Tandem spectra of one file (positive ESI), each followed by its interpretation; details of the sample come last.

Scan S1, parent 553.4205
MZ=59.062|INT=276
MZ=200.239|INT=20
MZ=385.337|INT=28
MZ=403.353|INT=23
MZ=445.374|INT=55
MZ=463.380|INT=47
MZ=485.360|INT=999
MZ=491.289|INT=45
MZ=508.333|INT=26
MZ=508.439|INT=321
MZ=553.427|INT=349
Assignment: Ion formula C31H57N2O6+; adduct and structure open. This ion alone may not settle the call. (p = 0.93). Observed at 306 s.

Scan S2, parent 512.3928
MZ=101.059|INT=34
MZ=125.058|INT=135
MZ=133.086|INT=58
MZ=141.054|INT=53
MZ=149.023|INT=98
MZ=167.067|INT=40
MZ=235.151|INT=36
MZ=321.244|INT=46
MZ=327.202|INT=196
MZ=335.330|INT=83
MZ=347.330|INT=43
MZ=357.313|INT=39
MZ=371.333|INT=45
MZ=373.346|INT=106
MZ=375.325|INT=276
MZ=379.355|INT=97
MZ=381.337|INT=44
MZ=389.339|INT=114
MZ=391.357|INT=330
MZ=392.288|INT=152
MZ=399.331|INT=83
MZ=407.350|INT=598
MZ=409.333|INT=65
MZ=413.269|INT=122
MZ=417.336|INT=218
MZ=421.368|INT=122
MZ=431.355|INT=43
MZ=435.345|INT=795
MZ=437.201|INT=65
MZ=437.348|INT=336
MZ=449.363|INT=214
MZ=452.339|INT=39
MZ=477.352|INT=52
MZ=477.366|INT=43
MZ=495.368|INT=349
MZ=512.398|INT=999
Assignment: Ion formula C29H54NO6+; adduct and structure open. (p = 0.97). Observed at 308 s.

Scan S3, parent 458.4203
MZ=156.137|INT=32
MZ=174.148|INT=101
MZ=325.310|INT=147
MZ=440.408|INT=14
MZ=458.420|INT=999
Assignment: Peaks explained: 325.310 C21H41O2+, 174.148 C9H20NO2+, 156.137 C9H18NO+. C27H56NO4+; most likely C27H55NO4 as [M+H]+. No structure assigned. Class: Fatty Acyls. (p = 0.94). Observed at 310 s.
Possible structures for C27H55NO4 [M+H]+ (probability): CCCCCCCCCCCCCCCCCC(=O)OC(C)CN(CC(C)O)CC(C)O (in silico): 10% | none of these: 90%

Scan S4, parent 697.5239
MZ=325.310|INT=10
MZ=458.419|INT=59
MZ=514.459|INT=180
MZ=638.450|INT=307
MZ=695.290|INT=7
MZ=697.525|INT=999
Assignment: [M+Na]+ of SM 32:1;O2, C37H75N2O6P. (p = 0.94). Observed at 311 s.

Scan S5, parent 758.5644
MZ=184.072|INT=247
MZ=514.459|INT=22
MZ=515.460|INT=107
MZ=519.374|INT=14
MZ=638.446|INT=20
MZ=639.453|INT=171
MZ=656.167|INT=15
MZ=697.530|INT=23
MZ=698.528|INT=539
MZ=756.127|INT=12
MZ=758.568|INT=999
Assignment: [M+H]+ of PC 34:2, C42H80NO8P. (p = 0.97). Observed at 311 s.

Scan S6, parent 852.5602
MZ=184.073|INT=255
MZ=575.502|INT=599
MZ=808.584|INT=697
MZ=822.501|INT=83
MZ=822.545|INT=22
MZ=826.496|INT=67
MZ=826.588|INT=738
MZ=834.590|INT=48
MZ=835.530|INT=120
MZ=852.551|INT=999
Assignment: Formula only (level 4): ion C43H83NO13P+; adduct uncertain. Observed at 319 s.

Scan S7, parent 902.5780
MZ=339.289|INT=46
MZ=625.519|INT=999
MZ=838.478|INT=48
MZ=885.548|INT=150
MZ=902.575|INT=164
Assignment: C47H85NO13P+; most likely C47H81O13P as [M+NH4]+. No structure assigned. Class: Glycerophospholipids. (p = 1.00). Observed at 322 s.

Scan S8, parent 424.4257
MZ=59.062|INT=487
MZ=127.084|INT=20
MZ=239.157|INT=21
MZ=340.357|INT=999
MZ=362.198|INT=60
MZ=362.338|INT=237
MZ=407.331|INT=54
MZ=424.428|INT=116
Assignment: Not annotated. Observed at 327 s.

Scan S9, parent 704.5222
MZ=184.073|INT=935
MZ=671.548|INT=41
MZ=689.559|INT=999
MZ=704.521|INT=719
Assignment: Level 3: PC 30:1 | C38H74NO8P | [M+H]+. Sum composition; the individual chains are not resolved. Observed at 332 s.

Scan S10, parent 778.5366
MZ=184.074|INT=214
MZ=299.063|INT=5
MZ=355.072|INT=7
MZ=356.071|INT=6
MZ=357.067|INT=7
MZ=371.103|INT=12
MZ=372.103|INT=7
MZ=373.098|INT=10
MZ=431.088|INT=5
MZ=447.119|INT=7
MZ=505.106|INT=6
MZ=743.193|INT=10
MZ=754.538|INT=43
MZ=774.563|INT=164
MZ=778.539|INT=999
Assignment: Fragment formulas: 371.103 C20H20O5P+, 184.074 C5H15NO4P+. PC 36:6, C44H76NO8P, [M+H]+; phosphatidylcholine by its class-specific fragments. Observed at 334 s.

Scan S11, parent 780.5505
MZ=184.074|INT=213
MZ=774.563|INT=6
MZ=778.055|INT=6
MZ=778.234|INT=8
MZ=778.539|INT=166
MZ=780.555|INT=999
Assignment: Level 3: PC 36:5 | C44H78NO8P | [M+H]+. Observed at 334 s.

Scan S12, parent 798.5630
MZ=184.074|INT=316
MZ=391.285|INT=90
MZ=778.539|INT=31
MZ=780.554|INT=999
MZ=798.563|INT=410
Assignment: C44H81NO9P+; most likely C44H80NO9P as [M+H]+. No structure assigned. Class: Glycerophospholipids. (p = 0.91). Observed at 334 s.

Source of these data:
Species: Mus musculus
Preparation in this study: Plasma from 10-month-old offspring analysed by untargeted QTOF LC-MS; pooled plasma, experiment pool and lipid standard runs included.
Sample metadata: material: plasma; time: 10 months; treatment: maternal Western diet plus BPA
Study: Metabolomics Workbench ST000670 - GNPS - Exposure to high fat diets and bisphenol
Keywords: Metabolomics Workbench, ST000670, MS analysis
